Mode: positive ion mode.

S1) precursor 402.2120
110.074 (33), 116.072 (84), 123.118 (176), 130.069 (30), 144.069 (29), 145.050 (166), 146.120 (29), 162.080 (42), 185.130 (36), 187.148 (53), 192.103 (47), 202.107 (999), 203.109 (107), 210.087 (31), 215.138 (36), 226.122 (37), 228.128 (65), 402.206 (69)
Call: Ion C19H32NO8+, likely [M+H]+ of C19H31NO8; structure open. Class: Carboxylic acids and derivatives. RT 137 s.
Structure candidates for C19H31NO8 [M+H]+, most likely first: CC1(C)CC(OC(=O)CCC(=O)O)CC(C)(C)N1CCOC(=O)CCC(=O)O (in silico) 0.22; none of these 0.78
Peak assignments: 123.118 = C9H15+; 145.050 = C6H9O4+; 187.148 = C14H19+; 192.103 = C11H14NO2+; 202.107 = C9H16NO4+

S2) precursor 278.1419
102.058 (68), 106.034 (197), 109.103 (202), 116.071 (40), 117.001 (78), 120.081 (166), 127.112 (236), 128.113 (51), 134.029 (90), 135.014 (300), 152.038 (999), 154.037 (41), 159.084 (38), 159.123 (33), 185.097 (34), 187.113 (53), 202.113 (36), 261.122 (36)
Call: Ion C12H24NO4S+, likely [M+H]+ of C12H23NO4S; structure open. RT 169 s.
Structure candidates for C12H23NO4S [M+H]+, most likely first: CCCCCCCC(=O)S(=O)CCC(N)C(=O)O (in silico) 0.16; none of these 0.84
Peak assignments: 117.001 = C4H5O2S+; 120.081 = C8H10N+; 127.112 = C8H15O+; 134.029 = C4H8NO2S+; 135.014 = C7H5NS+•; 152.038 = C4H10NO3S+

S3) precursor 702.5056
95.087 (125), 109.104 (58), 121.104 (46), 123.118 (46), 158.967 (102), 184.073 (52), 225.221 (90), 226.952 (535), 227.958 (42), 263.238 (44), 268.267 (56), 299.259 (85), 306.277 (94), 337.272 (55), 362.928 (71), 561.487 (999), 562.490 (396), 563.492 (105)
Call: Ion formula C38H73NO8P+; adduct and structure open. Class: Glycerophospholipids. RT 733 s.
Peak assignments: 225.221 = C15H29O+; 263.238 = C18H31O+; 299.259 = C18H35O3+; 561.487 = C36H65O4+

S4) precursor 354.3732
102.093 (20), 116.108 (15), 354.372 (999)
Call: Ion formula C23H48NO+; adduct and structure open. RT 542 s.
Structure candidates, most likely first: 4-methyl-4-octadecylmorpholin-4-ium, CCCCCCCCCCCCCCCCCC[N+]1(C)CCOCC1 as [M]+ 0.13; N-octadecylpentanamide, CCCCCCCCCCCCCCCCCCNC(=O)CCCC as [M+H]+ 0.05; 2-methyl-4-octadecylmorpholine, CCCCCCCCCCCCCCCCCCN1CCOC(C)C1 as [M+H]+ 0.04; none of these 0.78
Peak assignments: 102.093 = C5H12NO+; 116.108 = C6H14NO+; 354.372 = precursor

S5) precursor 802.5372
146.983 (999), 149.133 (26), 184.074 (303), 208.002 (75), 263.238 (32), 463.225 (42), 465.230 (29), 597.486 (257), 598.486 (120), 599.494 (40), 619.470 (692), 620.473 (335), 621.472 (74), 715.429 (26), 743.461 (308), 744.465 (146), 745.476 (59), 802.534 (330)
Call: Lipid PC 36:5 (C44H78NO8P, [M+Na]+); chains and positions are not fixed. RT 732 s.
Peak assignments: 146.983 = C2H5NaO4P+; 743.461 = C41H69NaO8P+ loss of C3H9N; 745.476 = C41H71NaO8P+ loss of C3H7N; 802.534 = precursor

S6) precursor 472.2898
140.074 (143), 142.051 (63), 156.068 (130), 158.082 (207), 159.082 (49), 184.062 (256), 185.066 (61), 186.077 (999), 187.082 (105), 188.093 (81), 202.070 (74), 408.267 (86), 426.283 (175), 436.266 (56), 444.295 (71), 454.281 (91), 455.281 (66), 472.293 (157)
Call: Ion formula C24H42NO8+; adduct and structure open. RT 290 s.
Peak assignments: 142.051 = C6H8NO3+; 158.082 = C7H12NO3+; 184.062 = C8H10NO4+; 186.077 = C8H12NO4+; 188.093 = C8H14NO4+; 444.295 = C23H42NO7+ loss of CO; 454.281 = C24H40NO7+ loss of H2O; 472.293 = precursor

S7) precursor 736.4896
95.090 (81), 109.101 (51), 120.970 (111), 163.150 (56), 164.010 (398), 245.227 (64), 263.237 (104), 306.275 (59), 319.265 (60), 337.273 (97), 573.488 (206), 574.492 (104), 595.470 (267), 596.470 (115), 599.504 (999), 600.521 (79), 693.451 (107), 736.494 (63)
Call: Ion C39H72NNaO8P+, likely [M+Na]+ of C39H72NO8P; structure open. RT 609 s.
Peak assignments: 109.101 = C8H13+; 120.970 = C2H2O4P+; 245.227 = C18H29+; 319.265 = C21H35O2+; 595.470 = C37H64NaO4+; 599.504 = C37H68NaO4+; 693.451 = C37H67NaO8P+ loss of C2H5N; 736.494 = precursor

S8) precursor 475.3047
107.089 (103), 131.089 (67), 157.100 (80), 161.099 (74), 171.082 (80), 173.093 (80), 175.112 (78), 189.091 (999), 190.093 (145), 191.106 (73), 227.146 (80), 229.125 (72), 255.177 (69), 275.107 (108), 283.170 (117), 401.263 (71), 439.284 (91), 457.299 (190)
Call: Ion formula C28H43O6+; adduct and structure open. RT 266 s.
Peak assignments: 175.112 = C12H15O+; 189.091 = C12H13O2+; 283.170 = C19H23O2+; 439.284 = C28H39O4+ loss of 2 H2O; 457.299 = C28H41O5+ loss of H2O

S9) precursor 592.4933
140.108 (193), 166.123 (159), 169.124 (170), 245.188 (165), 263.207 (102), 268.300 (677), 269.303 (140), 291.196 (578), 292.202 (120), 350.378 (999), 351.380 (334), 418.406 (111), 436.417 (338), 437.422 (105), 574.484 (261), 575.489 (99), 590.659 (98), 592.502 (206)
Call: Ion C36H66NO5+, likely [M+H]+ of C36H65NO5; structure open. RT 549 s.
Peak assignments: 140.108 = C8H14NO+; 166.123 = C10H16NO+; 169.124 = C10H17O2+; 268.300 = C18H38N+; 291.196 = C18H27O3+; 350.378 = C24H48N+; 418.406 = C28H52NO+; 436.417 = C28H54NO2+; 574.484 = C36H64NO4+ loss of H2O; 592.502 = precursor

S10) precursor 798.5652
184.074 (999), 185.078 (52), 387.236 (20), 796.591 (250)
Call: Lipid PC 36:4;O (C44H80NO9P, [M+H]+); chains and positions are not fixed. RT 514 s.
Peak assignments: 184.074 = C5H15NO4P+

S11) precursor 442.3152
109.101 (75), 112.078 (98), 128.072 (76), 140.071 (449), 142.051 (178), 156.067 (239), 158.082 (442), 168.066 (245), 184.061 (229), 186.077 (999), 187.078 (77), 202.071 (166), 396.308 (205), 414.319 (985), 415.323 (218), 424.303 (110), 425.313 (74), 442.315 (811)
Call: Ion formula C24H44NO6+; adduct and structure open. RT 394 s.
Peak assignments: 109.101 = C8H13+; 128.072 = C6H10NO2+; 140.071 = C7H10NO2+; 142.051 = C6H8NO3+; 158.082 = C7H12NO3+; 168.066 = C8H10NO3+; 184.061 = C8H10NO4+; 186.077 = C8H12NO4+; 202.071 = C8H12NO5+; 442.315 = precursor

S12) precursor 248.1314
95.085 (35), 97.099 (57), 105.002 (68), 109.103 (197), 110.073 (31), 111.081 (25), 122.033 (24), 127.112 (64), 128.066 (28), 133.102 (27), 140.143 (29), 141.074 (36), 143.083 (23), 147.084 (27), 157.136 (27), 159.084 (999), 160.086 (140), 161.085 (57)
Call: Ion formula C11H22NO3S+; adduct and structure open. RT 192 s.
Peak assignments: 105.002 = C3H5O2S+; 127.112 = C8H15O+; 159.084 = C8H15OS+ loss of C3H7NO2

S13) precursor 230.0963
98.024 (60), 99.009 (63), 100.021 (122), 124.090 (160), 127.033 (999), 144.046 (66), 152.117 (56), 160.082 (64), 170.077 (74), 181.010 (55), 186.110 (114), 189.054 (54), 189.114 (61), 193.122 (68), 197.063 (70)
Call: Ion formula C9H16N3O2S+; adduct and structure open. RT 243 s.
Peak assignments: 98.024 = C4H4NO2+; 100.021 = C4H6NS+; 127.033 = C5H7N2S+

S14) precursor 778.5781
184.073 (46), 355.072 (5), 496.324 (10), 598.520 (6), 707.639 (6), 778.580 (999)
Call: Level 4: C45H81NO7P+. RT 553 s.
Peak assignments: 184.073 = C9H12O4+•; 598.520 = C39H68NO3+; 778.580 = precursor

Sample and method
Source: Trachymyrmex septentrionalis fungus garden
Mass spectrometer: maXis
Study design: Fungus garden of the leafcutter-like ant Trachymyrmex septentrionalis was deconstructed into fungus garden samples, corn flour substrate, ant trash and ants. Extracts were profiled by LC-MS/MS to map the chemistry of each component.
Material: fungus garden
Extract: dichloromethane:methanol 2:1
Method: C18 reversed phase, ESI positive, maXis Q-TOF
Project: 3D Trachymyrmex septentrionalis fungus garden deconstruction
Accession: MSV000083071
